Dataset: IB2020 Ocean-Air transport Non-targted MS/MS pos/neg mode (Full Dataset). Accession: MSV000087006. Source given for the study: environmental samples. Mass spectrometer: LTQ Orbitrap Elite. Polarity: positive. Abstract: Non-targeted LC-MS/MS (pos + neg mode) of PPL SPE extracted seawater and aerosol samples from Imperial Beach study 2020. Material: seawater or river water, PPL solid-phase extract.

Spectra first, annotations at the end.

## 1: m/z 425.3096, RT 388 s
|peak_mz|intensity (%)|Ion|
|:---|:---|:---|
|57.0331|5.6|C3H5O+|
|59.0486|100.0|C3H7O+|
|99.0797|5.9|C6H11O+|
|101.0952|3.9||
|115.0744|6.7|C6H11O2+|
|117.0901|97.8|C6H13O2+|
|175.1316|17.5|C9H19O3+|
|233.1739|5.1|C12H25O4+|
|407.2215|3.0||
## 2: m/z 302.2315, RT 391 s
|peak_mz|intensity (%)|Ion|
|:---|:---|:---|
|75.0438|3.2||
|81.0692|5.1|C6H9+|
|83.0846|5.6|C6H11+|
|95.0847|12.6|C7H11+|
|97.1005|8.2|C7H13+|
|109.1004|16.0|C8H13+|
|111.0796|6.8|C7H11O+|
|111.1162|3.3||
|119.0849|4.0|C9H11+|
|129.0904|3.7||
|133.1007|4.6|C10H13+|
|135.1160|5.2|C10H15+|
|137.0947|5.4|C9H13O+|
|147.1162|3.6||
|151.1473|7.5|C11H19+|
|175.1471|46.9|C13H19+|
|177.1627|11.8|C13H21+|
|193.1574|38.7|C13H21O+|
|195.1729|9.6|C13H23O+|
|210.1840|44.4|C13H24NO+ (loss of C3H8O3)|
|211.1679|26.0|C13H23O2+ (loss of C3H9NO2)|
|212.1995|10.9|C13H26NO+ (loss of C3H6O3)|
|228.1944|100.0|C13H26NO2+ (loss of C3H6O2)|
|229.1782|20.6|C13H25O3+ (loss of C3H7NO)|
|230.2112|4.0||
|284.1295|3.1||
|284.1672|3.5||
|285.2044|59.9|C16H29O4+ (loss of NH3)|
## 3: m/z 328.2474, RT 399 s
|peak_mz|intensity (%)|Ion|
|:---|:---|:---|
|95.0849|4.4||
|98.0958|4.2||
|123.0797|9.8|C8H11O+|
|140.1063|24.8|C8H14NO+|
|141.0903|26.9||
|158.1167|100.0|C8H16NO2+|
|176.1272|45.2|C8H18NO3+|
|310.2362|4.2|C18H32NO3+ (loss of H2O)|
|311.2202|15.5||
|328.2467|99.3|precursor|
## 4: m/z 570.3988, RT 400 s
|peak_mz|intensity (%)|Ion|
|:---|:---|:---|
|156.1011|11.4|C8H14NO2+|
|196.1328|1.6||
|204.0989|2.2||
|284.1834|3.5|C15H26NO4+|
|292.1891|1.7||
|310.2000|10.0|C17H28NO4+|
|322.2361|2.6|C19H32NO3+|
|328.2095|7.6|C17H30NO5+|
|338.2299|2.7|C19H32NO4+|
|389.0879|2.8||
|460.3394|3.5|C28H46NO4+|
|478.3496|8.5|C28H48NO5+ (loss of C3H8O3)|
|496.3598|14.6|C28H50NO6+ (loss of C3H6O2)|
|516.3646|4.5|C31H50NO5+ (loss of 3 H2O)|
|534.3751|25.5|C31H52NO6+ (loss of 2 H2O)|
|552.3860|52.4|C31H54NO7+ (loss of H2O)|
|570.3969|100.0|precursor|
## 5: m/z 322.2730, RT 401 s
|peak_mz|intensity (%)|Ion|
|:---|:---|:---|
|69.0693|21.5|C5H9+|
|84.0802|3.2||
|98.0590|3.5||
|101.0587|13.2|C5H9O2+|
|116.0699|6.3|C5H10NO2+|
|118.0855|30.6|C5H12NO2+|
|130.0854|29.5|C6H12NO2+|
|166.1577|6.1|C11H20N+|
|184.1321|37.0|C10H18NO2+|
|186.1478|42.4|C10H20NO2+|
|198.1477|18.9|C11H20NO2+|
|252.1944|51.8|C15H26NO2+ (loss of C5H10)|
|254.2101|100.0|C15H28NO2+ (loss of C5H8)|
|290.1019|4.2||
|322.2721|89.6|precursor|
## 6: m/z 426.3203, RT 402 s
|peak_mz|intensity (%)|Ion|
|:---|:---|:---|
|88.0386|2.2|C3H6NO2+|
|107.0843|1.7|C8H11+|
|109.1002|2.9|C8H13+|
|123.1158|1.9|C9H15+|
|133.0996|2.1|C10H13+|
|135.0803|3.2|C9H11O+|
|135.1158|1.7|C10H15+|
|137.0953|12.7|C9H13O+|
|153.0902|2.0|C9H13O2+|
|155.1056|2.3|C9H15O2+|
|163.1106|2.6|C11H15O+|
|170.1164|6.7|C9H16NO2+|
|189.1619|1.8|C14H21+|
|233.1273|2.7||
|234.1115|5.9|C13H16NO3+|
|254.2097|5.3|C15H28NO2+|
|266.2099|2.4|C16H28NO2+|
|292.2256|1.7|C18H30NO2+|
|330.2766|5.2|C22H36NO+ (loss of C2H8O4)|
|346.3071|2.7|C23H40NO+ (loss of CH4O4)|
|348.2873|9.2|C22H38NO2+ (loss of C2H6O3)|
|364.3166|2.3||
|366.2981|16.5|C22H40NO3+ (loss of C2H4O2)|
|372.2879|4.8|C24H38NO2+ (loss of 3 H2O)|
|382.3290|1.7|C23H44NO3+ (loss of CO2)|
|390.2989|4.5||
|408.3081|19.0|C24H42NO4+ (loss of H2O)|
|426.3191|100.0|precursor|
## 7: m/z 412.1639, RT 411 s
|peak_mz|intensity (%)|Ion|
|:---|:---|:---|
|107.0484|16.7|C7H7O+ hydroxybenzyl|
|261.1009|4.4|C17H13N2O+ (piece *c1ncc(-c2ccc(O)cc2)nc1Cc1ccccc1)|
|278.1272|58.9|C17H16N3O+|
|279.1311|8.9||
|288.1115|10.1|C18H14N3O+|
|394.1528|3.3|C25H20N3O2+ (loss of H2O)|
|412.1633|100.0|precursor|
## 8: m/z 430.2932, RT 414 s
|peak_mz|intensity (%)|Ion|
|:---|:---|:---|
|81.0327|8.3|C5H5O+|
|93.0692|7.8|C7H9+|
|95.0484|14.6|C6H7O+|
|95.0847|4.9|C7H11+|
|96.0800|88.6|C6H10N+|
|107.0848|8.4|C8H11+|
|108.0800|4.9|C7H10N+|
|109.0640|17.2|C7H9O+|
|109.1004|9.6|C8H13+|
|112.0749|80.1|C6H10NO+|
|119.0847|6.4|C9H11+|
|121.0640|9.8|C8H9O+|
|121.1003|10.0|C9H13+|
|124.0749|8.2|C7H10NO+|
|126.0905|12.1|C7H12NO+|
|133.1004|5.9|C10H13+|
|135.0798|7.6|C9H11O+|
|142.0855|6.8|C7H12NO2+|
|142.1583|12.7|C9H20N+|
|145.1004|5.8|C11H13+|
|147.1162|7.0|C11H15+|
|159.1160|4.8|C12H15+|
|192.1008|7.6|C11H14NO2+|
|202.1792|8.5|C11H24NO2+|
|336.2521|10.7||
|394.2713|8.4|C26H36NO2+ (loss of 2 H2O)|
|412.2831|9.5||
|430.2926|100.0|precursor|
## 9: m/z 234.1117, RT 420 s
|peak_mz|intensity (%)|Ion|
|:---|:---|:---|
|56.0490|3.3|C3H6N+|
|74.0231|4.4|C2H4NO2+|
|100.0386|10.0|C4H6NO2+|
|135.0797|34.8|C9H11O+ (loss of C4H5NO2)|
|145.0640|5.6|C10H9O+ (loss of C3H7NO2)|
|145.1004|10.3|C11H13+ (loss of C2H3NO3)|
|147.0797|19.8|C10H11O+ (loss of C3H5NO2)|
|155.0847|7.0|C12H11+ (loss of CH5NO3)|
|161.0953|33.8|C11H13O+ (loss of C2H3NO2)|
|173.0952|100.0|C12H13O+ (loss of CH3NO2)|
|222.0455|3.6||
|234.1118|87.4|precursor|
## 10: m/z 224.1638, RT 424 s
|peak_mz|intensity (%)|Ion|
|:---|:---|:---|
|97.0708|1.1||
|164.1061|3.1|C10H14NO+ (loss of C3H8O)|
|206.1529|35.9|C13H20NO+ (loss of H2O)|
|224.1633|100.0|precursor|
## 11: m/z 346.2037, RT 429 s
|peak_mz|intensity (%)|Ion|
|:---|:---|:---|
|110.0594|7.1|C6H8NO+|
|128.0698|11.7|C6H10NO2+|
|135.1161|4.8|C10H15+|
|158.0625|21.0|C7H12NOS+|
|159.0465|6.3|C7H11O2S+|
|176.0730|100.0|C7H14NO2S+|
|194.0835|93.3|C7H16NO3S+|
|298.1997|51.2|C16H28NO4+ (loss of CH4S)|
|328.1923|27.8|C17H30NO3S+ (loss of H2O)|
|346.2026|36.0|precursor|
## 12: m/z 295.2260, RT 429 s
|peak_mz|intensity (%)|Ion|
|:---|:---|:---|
|71.0850|4.9|C5H11+|
|81.0694|2.5||
|93.0690|3.6|C7H9+|
|95.0847|4.1|C7H11+|
|99.0798|6.6|C6H11O+|
|107.0849|3.7|C8H11+|
|109.1005|3.4|C8H13+|
|121.1005|3.8|C9H13+|
|125.0954|3.2|C8H13O+|
|133.1003|5.3|C10H13+|
|135.1163|3.7|C10H15+|
|137.0954|4.9|C9H13O+|
|139.1107|3.6|C9H15O+|
|147.1167|3.0|C11H15+|
|149.1316|3.1|C11H17+|
|151.1109|8.7|C10H15O+|
|161.1319|4.3|C12H17+|
|165.1270|4.5|C11H17O+|
|179.1423|5.2|C12H19O+|
|221.1151|2.9||
|221.1527|4.9|C14H21O2+ (loss of C4H10O)|
|235.1271|3.0||
|249.2193|3.4|C17H29O+ (loss of CH2O2)|
|259.2065|3.8||
|267.1364|2.9||
|267.1732|3.1||
|277.2147|67.8|C18H29O2+ (loss of H2O)|
|295.2258|100.0|precursor|
## 13: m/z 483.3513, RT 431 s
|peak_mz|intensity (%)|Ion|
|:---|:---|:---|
|57.0332|5.0|C3H5O+|
|59.0486|100.0|C3H7O+|
|99.0436|3.9||
|99.0796|4.0|C6H11O+|
|101.0950|4.6|C6H13O+|
|115.0745|11.4|C6H11O2+|
|117.0902|93.0|C6H13O2+|
|127.0378|5.2||
|149.0575|3.8||
|171.1154|4.1||
|175.1320|15.7|C9H19O3+|
|207.0976|3.4||
|214.1578|15.5||
|215.1603|15.8||
|217.1207|6.2||
|233.1733|4.6|C12H25O4+|
|234.1111|8.2||
|245.1163|3.8||
|293.0146|8.3||
|294.0184|7.9||
|419.2163|3.6||
## 14: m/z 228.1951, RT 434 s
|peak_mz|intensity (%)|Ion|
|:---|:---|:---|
|69.0694|7.5|C5H9+|
|81.0692|18.0|C6H9+|
|83.0848|25.8|C6H11+|
|93.0692|8.8|C7H9+|
|95.0848|54.7|C7H11+|
|97.1005|25.6|C7H13+|
|107.0849|5.9|C8H11+|
|109.1004|59.1|C8H13+|
|111.0796|12.4|C7H11O+|
|111.1162|6.2|C8H15+|
|119.0846|14.1|C9H11+|
|121.1003|5.2|C9H13+|
|123.1157|11.4|C9H15+|
|129.0896|6.8|C7H13O2+ (loss of C6H13N)|
|133.1002|17.6|C10H13+ (loss of C3H13NO2)|
|135.1158|8.0|C10H15+ (loss of C3H11NO2)|
|137.0950|7.7||
|141.0901|6.3|C8H13O2+ (loss of C5H13N)|
|147.1164|15.6|C11H15+ (loss of C2H11NO2)|
|149.1317|6.5|C11H17+ (loss of C2H9NO2)|
|151.1110|6.2|C10H15O+ (loss of C3H11NO)|
|151.1474|15.6|C11H19+ (loss of C2H7NO2)|
|165.1630|5.8|C12H21+ (loss of CH5NO2)|
|175.1471|100.0|C13H19+ (loss of 2 H2O + NH3)|
|193.1575|54.4|C13H21O+ (loss of H2O + NH3)|
|210.1840|91.1|C13H24NO+ (loss of H2O)|
|211.1681|18.8|C13H23O2+ (loss of NH3)|
|228.1947|55.5|precursor|
## 15: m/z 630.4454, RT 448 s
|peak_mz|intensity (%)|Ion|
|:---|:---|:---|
|98.0957|8.7|C6H12N+|
|124.1113|3.3|C8H14N+|
|154.0851|2.3|C8H12NO2+|
|168.1372|7.4|C10H18NO+|
|186.1278|2.2||
|212.1643|3.7||
|258.1833|6.8|C17H24NO+|
|276.1944|8.7|C17H26NO2+|
|286.1782|3.1|C18H24NO2+|
|291.2419|2.3|C18H31N2O+|
|304.1872|7.0||
|497.3317|6.7||
|515.3430|5.4|C30H47N2O5+|
|594.4213|20.4|C36H56N3O4+ (loss of 2 H2O)|
|612.4327|54.6|C36H58N3O5+ (loss of H2O)|
|630.4440|100.0|precursor|
## 16: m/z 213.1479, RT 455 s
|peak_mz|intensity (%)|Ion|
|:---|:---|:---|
|83.0846|4.7|C6H11+|
|95.0838|3.5||
|111.0789|3.1||
|111.1151|3.5||
|121.1002|11.4|C9H13+ (loss of C3H8O3)|
|125.0587|10.6|C7H9O2+ (loss of C5H12O)|
|135.1164|4.6|C10H15+ (loss of C2H6O3)|
|137.0943|3.5||
|139.0744|10.2|C8H11O2+ (loss of C4H10O)|
|139.1107|12.3|C9H15O+ (loss of C3H6O2)|
|149.1312|11.2|C11H17+ (loss of CH2O2 + H2O)|
|157.0997|3.7||
|167.1422|7.9|C11H19O+ (loss of CH2O2)|
|171.0800|4.7||
|171.1158|4.9||
|177.1263|7.9|C12H17O+ (loss of 2 H2O)|
|185.0950|7.4||
|185.1308|6.4||
|195.1368|100.0|C12H19O2+ (loss of H2O)|
|213.1465|29.0|precursor|
## 17: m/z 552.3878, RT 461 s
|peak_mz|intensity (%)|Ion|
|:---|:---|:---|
|156.1010|5.3|C8H14NO2+|
|236.1631|21.0|C14H22NO2+|
|292.1890|13.6|C17H26NO3+|
|310.1994|100.0|C17H28NO4+|
|311.2027|16.0||
|478.3497|7.3|C28H48NO5+ (loss of C3H6O2)|
|516.3651|6.1|C31H50NO5+ (loss of 2 H2O)|
|534.3755|24.2|C31H52NO6+ (loss of H2O)|
|535.3788|8.5||
|552.3859|56.0|precursor|
## 18: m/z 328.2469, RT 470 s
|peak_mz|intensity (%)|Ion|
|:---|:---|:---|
|123.0797|3.9|C8H11O+|
|135.1161|4.6|C10H15+|
|140.1062|28.8|C8H14NO+|
|141.0902|6.3||
|158.1167|100.0|C8H16NO2+|
|159.1201|7.3||
|176.1272|81.2|C8H18NO3+|
|177.1307|6.0||
|310.2362|12.0|C18H32NO3+ (loss of H2O)|
|328.2467|19.0|precursor|
## 19: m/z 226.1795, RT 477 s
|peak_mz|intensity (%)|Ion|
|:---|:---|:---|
|81.0693|6.1|C6H9+|
|83.0849|5.4|C6H11+|
|93.0692|1.7||
|95.0848|5.5|C7H11+|
|97.0641|1.8|C6H9O+|
|97.1004|4.6|C7H13+|
|100.0750|2.1|C5H10NO+|
|107.0848|4.7|C8H11+|
|109.1004|1.7||
|110.0957|1.5||
|111.0797|2.6|C7H11O+|
|114.0906|2.8|C6H12NO+|
|121.1004|5.2|C9H13+|
|124.1114|3.2|C8H14N+|
|125.0953|1.8||
|128.1062|2.3|C7H14NO+ (loss of C6H10O)|
|135.1161|1.5||
|138.1268|2.2|C9H16N+ (loss of C4H8O2)|
|163.1472|26.7|C12H19+ (loss of CH5NO2)|
|173.1316|7.0|C13H17+ (loss of 2 H2O + NH3)|
|180.1737|44.6|C12H22N+ (loss of CH2O2)|
|181.1577|13.4|C12H21O+ (loss of CH3NO)|
|190.1581|2.8|C13H20N+ (loss of 2 H2O)|
|191.1421|1.7||
|198.1842|15.1|C12H24NO+ (loss of CO)|
|208.1684|11.1|C13H22NO+ (loss of H2O)|
|209.1525|3.0|C13H21O2+ (loss of NH3)|
|226.1790|100.0|precursor|
## 20: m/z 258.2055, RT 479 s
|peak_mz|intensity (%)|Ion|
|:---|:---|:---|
|163.1470|14.8|C12H19+ (loss of C2H9NO3)|
|173.1309|5.8|C13H17+ (loss of CH11NO3)|
|180.1735|10.9|C12H22N+ (loss of C2H6O3)|
|181.1575|12.0|C12H21O+ (loss of C2H7NO2)|
|198.1844|7.0|C12H24NO+ (loss of C2H4O2)|
|208.1679|5.8|C13H22NO+ (loss of CH6O2)|
|209.1529|3.0||
|212.2358|6.3||
|214.0399|4.4||
|226.1787|100.0|C13H24NO2+ (loss of CH4O)|
|227.1627|3.8||
|238.0396|3.1||
|242.0356|3.4||

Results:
1 (425.3096): C21H44O8, [M+H]+: PPG (7) or an isomer (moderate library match). CC(O)COC(C)COC(C)COC(C)COC(C)COC(C)COC(C)CO. Belongs to Organic oxygen compounds / Organooxygen compounds.
2 (302.2315): The ion is C16H32NO4+.
3 (328.2474): Level 3: C18H33NO4 | [M+H]+ | CC(C)CC1NC(=O)CCCCCCCC(C)OC(=O)CC1O or isomer
4 (570.3988): Likely formula C31H55NO8 ([M+H]+, ion C31H56NO8+).
5 (322.2730): Likely formula C20H35NO2 ([M+H]+, ion C20H36NO2+).
6 (426.3203): Likely formula C24H43NO5 ([M+H]+, ion C24H44NO5+).
7 (412.1639): Coelenteramide, C25H21N3O3, [M+H]+, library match (level 2). SMILES OC(Cc1ccc(O)cc1)=Nc1ncc(-c2ccc(O)cc2)nc1Cc1ccccc1 Stereochemistry is not determined. Class: Benzenoids / Benzene and substituted derivatives.
8 (430.2932): The ion is C26H40NO4+.
9 (234.1117): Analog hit: Metaxalone | Cc1cc(C)cc(OCC2CNC(=O)O2)c1 | [M+H]+ | delta +12.0000 | +C. Ion C13H16NO3+, neutral C13H15NO3. The formula is firmer than the structure.
10 (224.1638): Likely formula C13H21NO2 ([M+H]+, ion C13H22NO2+).
11 (346.2037): Ion formula probably C17H32NO4S+.
12 (295.2260): Likely formula C18H30O3 ([M+H]+, ion C18H31O3+).
13 (483.3513): [M+H]+ of C24H50O9. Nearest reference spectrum PPG (8), CC(O)COC(C)COC(C)COC(C)COC(C)COC(C)COC(C)COC(C)CO; the fit is partial, so an isomer is as likely. (Organic oxygen compounds > Organooxygen compounds)
14 (228.1951): The ion is C13H26NO2+. Class: Fatty Acyls.
15 (630.4454): The ion is C36H60N3O6+.
16 (213.1479): Likely formula C12H20O3 ([M+H]+, ion C12H21O3+).
17 (552.3878): Ion formula probably C31H54NO7+.
18 (328.2469): [M+H]+ of C18H33NO4; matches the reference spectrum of CC(C)CC1NC(=O)CCCCCCCC(C)OC(=O)CC1O.
19 (226.1795): The ion is C13H24NO2+.
20 (258.2055): Likely formula C14H27NO3 ([M+H]+, ion C14H28NO3+). Class: Fatty Acyls.
Structure candidates for C14H27NO3 [M+H]+, most likely first: COC(=O)CCCCCCCCCCCC(N)=O (in silico), p=9%; 14-amino-14-oxotetradecanoic acid, NC(=O)CCCCCCCCCCCCC(=O)O (in silico), p=3%; none of these, p=88%
